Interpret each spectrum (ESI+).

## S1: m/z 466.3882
195.143 337
223.164 349
239.150 430
279.230 2332
299.087 335
305.247 526 = C20H33O2+
385.345 819 = C27H45O+ (loss of CH7NO3)
389.336 626
395.333 416 = C28H43O+ (loss of H9NO3)
403.357 10000 = C27H47O2+ (loss of CH5NO2)
413.341 5972 = C28H45O2+ (loss of 2 H2O + NH3)
431.352 8979 = C28H47O3+ (loss of H2O + NH3)
448.323 468
449.360 6201 = C28H49O4+ (loss of NH3)
-> Composition C28H52NO4+; not identified further. (p = 1.00). RT 128 s.

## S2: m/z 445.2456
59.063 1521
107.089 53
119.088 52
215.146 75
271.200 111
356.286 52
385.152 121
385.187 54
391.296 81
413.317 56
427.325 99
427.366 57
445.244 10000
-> Unassigned. RT 49 s.

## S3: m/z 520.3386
86.098 151
104.108 840
125.000 190 = C2H6O4P+
166.063 77
184.074 3530 = C5H15NO4P+
258.111 121
337.274 166 = C21H37O3+
443.254 98
461.255 122
502.330 1982 = C26H49NO6P+ (loss of H2O)
518.685 149
520.339 10000 = C26H51NO7P+ (precursor)
-> lysophosphatidylcholine; LPC 18:2; C26H50NO7P; [M+H]+. RT 87 s.

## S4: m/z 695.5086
219.173 52
512.444 1455
580.537 930
635.445 53
636.435 2157 = C34H64NNaO6P+ (loss of C3H9N)
695.510 10000 = C37H73N2NaO6P+ (precursor)
-> [M+Na]+ of SM 32:2;O2, C37H73N2O6P. (p = 0.96). RT 269 s.

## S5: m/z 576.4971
173.129 204
279.232 3821 = C18H31O2+
280.158 211
331.266 196
403.363 195
447.345 600 = C28H47O4+
523.446 520
523.471 242
541.458 1661
559.472 9741 = C36H63O4+ (loss of NH3)
576.498 10000 = C36H66NO4+ (precursor)
-> C36H66NO4+; most likely C36H62O4 as [M+NH4]+. No structure assigned. (p = 0.96). RT 232 s.

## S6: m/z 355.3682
303.306 510
321.316 1004
323.294 234
338.341 10000 = C22H44NO+ (loss of NH3)
355.367 238 = C22H47N2O+ (precursor)
-> Tentative composition C22H47N2O+. (p = 0.81). RT 275 s.

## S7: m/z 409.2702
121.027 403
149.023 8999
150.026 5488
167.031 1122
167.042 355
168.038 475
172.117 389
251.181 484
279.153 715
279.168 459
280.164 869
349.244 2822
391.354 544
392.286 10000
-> Unknown. RT 205 s.

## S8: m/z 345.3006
57.073 446
71.087 383
81.070 244
85.102 219
95.086 359
123.117 278
253.252 2460 = C17H33O+ (loss of C3H8O3)
271.256 263
271.271 222
283.261 227
327.289 10000 = C20H39O3+ (loss of H2O)
328.081 615
345.299 3555 = C20H41O4+ (precursor)
-> Composition C20H41O4+; not identified further. Likely class: Glycerolipids. (p = 1.00). RT 189 s.

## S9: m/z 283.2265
95.085 655 = C7H11+
107.087 818
114.962 1379
119.086 562 = C9H11+
121.102 594 = C9H13+
151.115 579
171.023 903
227.085 586
247.211 612
251.161 1392
251.200 2108 = C16H27O2+ (loss of CH4O)
265.182 899
265.217 4619 = C17H29O2+ (loss of H2O)
283.226 10000 = C17H31O3+ (precursor)
-> Composition C17H31O3+; not identified further. (p = 0.95). RT 51 s.

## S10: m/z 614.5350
147.119 228
161.130 259
179.145 309
245.226 1351 = C18H29+
263.236 2484 = C18H31O+
279.233 231
281.247 10000 = C18H33O2+
299.257 2458 = C18H35O3+
317.268 8774 = C18H37O4+
561.480 800
561.504 284
579.497 3655 = C36H67O5+ (loss of H2O + NH3)
597.506 3811 = C36H69O6+ (loss of NH3)
614.533 5239 = C36H72NO6+ (precursor)
-> C36H72NO6+; most likely C36H68O6 as [M+NH4]+. No structure assigned. (p = 0.91). RT 178 s.

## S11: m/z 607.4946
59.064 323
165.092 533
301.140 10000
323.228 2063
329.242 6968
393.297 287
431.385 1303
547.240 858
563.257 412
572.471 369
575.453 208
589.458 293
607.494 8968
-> Not annotated. RT 199 s.

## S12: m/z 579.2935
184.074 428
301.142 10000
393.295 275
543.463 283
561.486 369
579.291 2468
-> Composition C32H44NaO8+; not identified further. (p = 0.96). RT 203 s.

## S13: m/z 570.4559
89.061 249
133.086 503 = C6H13O3+
177.112 344 = C8H17O4+
221.137 98 = C10H21O5+
271.267 61
283.178 56
315.296 53
327.200 103 = C14H31O8+
371.225 2346 = C16H35O9+
511.279 152
512.369 61
553.434 969 = C29H61O9+ (loss of NH3)
568.639 94
570.457 10000 = C29H64NO9+ (precursor)
-> C29H64NO9+; most likely C29H60O9 as [M+NH4]+. No structure assigned. Likely class: Organooxygen compounds. (p = 0.96). RT 124 s.
Ranked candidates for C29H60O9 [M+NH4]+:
  CCCCCCCCCCCC(C)OCCOCCOCCOCCOCCOCCOCCOCCO: 0.23
  CCCCCCCCCCCCCOCCOCCOCCOCCOCCOCCOCCOCCO: 0.06
  CCCCCCC(CCCCCC)OCCOCCOCCOCCOCCOCCOCCOCCO (in silico): 0.03
  other: 0.68

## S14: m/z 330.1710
91.055 6089
149.024 10000 = C8H5O3+
205.086 3567 = C12H13O3+
239.070 781
313.144 5234 = C19H21O4+ (loss of NH3)
330.170 471 = C19H24NO4+ (precursor)
-> Benzyl butyl phthalate, CCCCOC(=O)c1ccccc1C(=O)OCc1ccccc1 or a close isomer (C19H20O4, [M+NH4]+). Likely class: Benzene and substituted derivatives. (p = 0.99). RT 61 s.
Ranked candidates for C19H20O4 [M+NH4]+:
  Benzyl butyl phthalate, CCCCOC(=O)c1ccccc1C(=O)OCc1ccccc1: 0.99
  other: 0.01

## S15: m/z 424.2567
71.087 266
78.967 233
106.962 225
108.979 479
136.972 6157 = C3H5O2S2+
164.967 5088 = C4H5O3S2+
182.978 7812 = C4H7O4S2+
277.088 251
295.103 4060 = C12H23O4S2+
407.227 10000 = C20H39O4S2+ (loss of NH3)
424.257 2649 = C20H42NO4S2+ (precursor)
-> C20H42NO4S2+; most likely C20H38O4S2 as [M+NH4]+. No structure assigned. (p = 0.95). RT 239 s.
Ranked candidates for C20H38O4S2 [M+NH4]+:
  CCCCC(CC)COC(=O)CSSCC(=O)OCC(CC)CCCC: 0.29
  CC(C)CCCCCOC(=O)CSSCC(=O)OCCCCCC(C)C: 0.14
  octyl 2-[(2-octoxy-2-oxoethyl)disulfanyl]acetate, CCCCCCCCOC(=O)CSSCC(=O)OCCCCCCCC: 0.07
  CCCCC(C)CCOC(=O)CSSCC(=O)OCCC(C)CCCC: 0.04
  CC(C)CCC(C)COC(=O)CSSCC(=O)OCC(C)CCC(C)C: 0.03
  other: 0.43

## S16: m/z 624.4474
165.090 3220 = C10H13O2+
431.387 10000 = C29H51O2+
607.419 1501 = C35H59O8+ (loss of NH3)
624.445 7920 = C35H62NO8+ (precursor)
-> C35H62NO8+; most likely C35H58O8 as [M+NH4]+. No structure assigned. Likely class: Prenol lipids. (p = 1.00). RT 200 s.
Ranked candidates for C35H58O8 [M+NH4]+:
  Cc1c(C)c2c(c(C)c1OC1OC(C(=O)O)C(O)C(O)C1O)CCC(C)(CCCC(C)CCCC(C)CCCC(C)C)O2 (in silico): 0.23
  other: 0.77

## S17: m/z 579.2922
59.066 264
301.141 10000 = C16H22NaO4+
525.490 203
547.417 208
561.485 1254
579.293 2214 = C32H44NaO8+ (precursor)
-> Composition C32H44NaO8+; not identified further. (p = 0.96). RT 178 s.

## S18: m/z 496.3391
86.097 268
125.000 475 = C2H6O4P+
184.073 10000 = C5H15NO4P+
478.329 1087 = C24H49NO6P+ (loss of H2O)
496.339 7656 = C24H51NO7P+ (precursor)
-> Composition C24H51NO7P+; not identified further. Likely class: Glycerophospholipids. (p = 0.99). RT 82 s.

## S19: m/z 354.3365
69.071 414
81.071 422
83.086 361 = C6H11+
95.086 498 = C7H11+
97.102 327 = C7H13+
109.102 420 = C8H13+
135.115 493
212.201 790 = C13H26NO+
228.199 790
301.286 1141
319.302 3381 = C22H39O+ (loss of H2O + NH3)
336.326 4817 = C22H42NO+ (loss of H2O)
337.310 2227 = C22H41O2+ (loss of NH3)
354.337 10000 = C22H44NO2+ (precursor)
-> Composition C22H44NO2+; not identified further. (p = 1.00). RT 159 s.

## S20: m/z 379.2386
105.035 219
203.073 251
204.080 939 = C15H10N+ from *C(C#N)=C(c1ccccc1)c1ccccc1
232.075 7275
250.085 10000 = C16H12NO2+ from *OC(=O)C(C#N)=C(c1ccccc1)c1ccccc1
319.192 989
362.213 1321 = C24H28NO2+ (loss of NH3)
379.238 2363 = C24H31N2O2+ (precursor)
-> Best structure, with high confidence: Octocrylene, CCCCC(CC)COC(=O)C(C#N)=C(c1ccccc1)c1ccccc1 (C24H27NO2, [M+NH4]+). Likely class: Benzene and substituted derivatives. (p = 0.94). RT 128 s.
Ranked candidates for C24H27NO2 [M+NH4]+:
  Octocrylene, CCCCC(CC)COC(=O)C(C#N)=C(c1ccccc1)c1ccccc1: 0.94
  other: 0.06

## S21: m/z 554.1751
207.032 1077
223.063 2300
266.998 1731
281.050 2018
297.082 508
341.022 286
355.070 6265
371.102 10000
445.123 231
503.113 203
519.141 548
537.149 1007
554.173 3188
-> Unassigned. RT 177 s.

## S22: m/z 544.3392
86.098 175
104.107 928 = C5H14NO+
125.001 254 = C2H6O4P+
166.061 92
184.073 4031 = C5H15NO4P+
258.109 131
485.255 181
526.329 2308 = C28H49NO6P+ (loss of H2O)
542.603 199
544.337 10000 = C28H51NO7P+ (precursor)
-> lysophosphatidylcholine; LPC 20:4; C28H50NO7P; [M+H]+. RT 77 s.

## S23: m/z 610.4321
151.075 2054 = C9H11O2+
175.075 166
417.371 6025 = C28H49O2+
441.371 265 = C30H49O2+
482.376 832 = C32H50O3+•
557.383 1799 = C34H53O6+ (loss of 2 H2O + NH3)
575.441 152
575.467 188
593.401 501 = C34H57O8+ (loss of NH3)
593.461 151
593.495 154
610.427 10000 = C34H60NO8+ (precursor)
-> C34H60NO8+; most likely C34H56O8 as [M+NH4]+. No structure assigned. Likely class: Prenol lipids. (p = 0.99). RT 188 s.
Ranked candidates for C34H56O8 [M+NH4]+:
  Cc1c(OC2OC(C(=O)O)C(O)C(O)C2O)cc2c(c1C)OC(C)(CCCC(C)CCCC(C)CCCC(C)C)CC2 (in silico): 0.19
  other: 0.81

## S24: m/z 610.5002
277.215 1951 = C18H29O2+
279.231 3315 = C18H31O2+
295.236 844
313.233 629
355.065 551
403.348 558
463.343 598
529.459 740 = C35H61O3+ (loss of CH7NO3)
539.445 1324 = C36H59O3+ (loss of H9NO3)
557.455 3225 = C36H61O4+ (loss of 2 H2O + NH3)
557.476 1499 = C33H65O6+ (loss of C3H3N)
575.467 10000 = C36H63O5+ (loss of H2O + NH3)
593.475 7222 = C36H65O6+ (loss of NH3)
610.508 4546 = C36H68NO6+ (precursor)
-> C36H68NO6+; most likely C36H64O6 as [M+NH4]+. No structure assigned. (p = 0.95). RT 132 s.

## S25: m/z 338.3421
57.072 161
69.071 245
81.071 135
83.086 258 = C6H11+
95.086 163 = C7H11+
97.101 373 = C7H13+
111.117 147 = C8H15+
121.101 202 = C9H13+
135.117 285 = C10H15+
149.132 228 = C11H17+
163.147 180
303.304 1206 = C22H39+ (loss of H2O + NH3)
321.316 2120 = C22H41O+ (loss of NH3)
338.342 10000 = C22H44NO+ (precursor)
-> Composition C22H44NO+; not identified further. Likely class: Fatty Acyls. (p = 1.00). RT 271 s.

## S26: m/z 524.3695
125.000 335
184.073 9487 = C5H15NO4P+
506.359 1053 = C26H53NO6P+ (loss of H2O)
524.371 10000 = C26H55NO7P+ (precursor)
-> Composition C26H55NO7P+; not identified further. Likely class: Glycerophospholipids. (p = 1.00). RT 131 s.

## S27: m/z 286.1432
115.054 1334 = C9H7+
135.044 1251 = C8H7O2+
143.049 1080 = C10H7O+
159.044 215 = C10H7O2+
171.043 953 = C11H7O2+
173.059 353 = C11H9O2+ from *C=CC=Cc1ccc2c(c1)OCO2
201.055 7075 = C12H9O3+ from *C(=O)C=CC=Cc1ccc2c(c1)OCO2
209.117 256
251.201 327
269.212 377
286.144 10000 = C17H20NO3+ (precursor)
-> [M+H]+, C17H19NO3, O=C(C=CC=Cc1ccc2c(c1)OCO2)N1CCCCC1, Piperine [level 2]. Belongs to Alkaloids and derivatives. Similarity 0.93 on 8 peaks. RT 38 s.

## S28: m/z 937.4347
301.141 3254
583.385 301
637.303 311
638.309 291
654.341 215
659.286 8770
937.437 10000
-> No confident match or formula. RT 157 s.

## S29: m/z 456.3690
315.305 1237 = C23H39+
317.320 540 = C23H41+
333.315 2981 = C23H41O+
335.332 460 = C23H43O+
351.326 4026 = C23H43O2+
361.311 1262 = C24H41O2+ (loss of C2H9NO3)
379.321 737 = C24H43O3+ (loss of C2H7NO2)
395.353 733 = C25H47O3+ (loss of CH3NO2)
407.349 849
414.269 381
415.273 2422
421.335 754
439.342 10000 = C26H47O5+ (loss of NH3)
456.370 5903 = C26H50NO5+ (precursor)
-> C26H50NO5+; most likely C26H46O5 as [M+NH4]+. No structure assigned. Likely class: Fatty Acyls. (p = 0.98). RT 243 s.
Ranked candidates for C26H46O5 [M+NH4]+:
  CCCCCCCCCCCCCCCCCC=C1CC(CO)(COC(C)=O)OC1=O: 0.46
  other: 0.54

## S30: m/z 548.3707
86.098 72
104.108 485 = C5H14NO+
119.087 134 = C9H11+
124.999 55 = C2H6O4P+
184.072 1144 = C9H12O4+•
365.303 59 = C23H41O3+
489.236 1254
530.358 613 = C28H53NO6P+ (loss of H2O)
531.274 472
548.364 10000
-> Lipid: LPC 20:2 (C28H54NO7P, [M+H]+). Double-bond position and branching are not determined. RT 118 s.

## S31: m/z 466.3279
155.010 102 = C3H8O5P+
294.316 2314 = C20H40N+
312.326 1212 = C20H42NO+
392.291 350 = C20H43NO4P+ (loss of C3H6O2)
413.350 57
423.296 69
431.359 121
448.320 1042 = C23H47NO5P+ (loss of H2O)
449.373 116
466.329 10000 = C23H49NO6P+ (precursor)
-> C23H49NO6P+; most likely C23H48NO6P as [M+H]+. No structure assigned. Likely class: Glycerophospholipids. (p = 0.98). RT 174 s.

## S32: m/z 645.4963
184.073 2374 = C5H15NO4P+
367.234 61
460.267 90
560.383 75
585.312 77
585.399 255
627.459 132
628.506 53
628.565 79
645.499 10000 = C35H70N2O6P+ (precursor)
-> Level 3: SM 30:2;O2 | C35H69N2O6P | [M+H]+. RT 224 s.

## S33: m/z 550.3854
104.107 231 = C5H14NO+
119.087 166
120.088 82
184.073 1237 = C5H15NO4P+
235.133 77 = C14H19O3+
258.115 158
265.132 82
367.307 75
399.210 90
532.273 91
532.369 367
532.397 203
533.278 1201
550.386 10000 = C28H57NO7P+ (precursor)
-> LPC 20:1, C28H56NO7P, [M+H]+; lysophosphatidylcholine by its class-specific fragments. RT 156 s.

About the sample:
Run details: method: positive mode QTOF lipidomics; run type: pooled QC
Project: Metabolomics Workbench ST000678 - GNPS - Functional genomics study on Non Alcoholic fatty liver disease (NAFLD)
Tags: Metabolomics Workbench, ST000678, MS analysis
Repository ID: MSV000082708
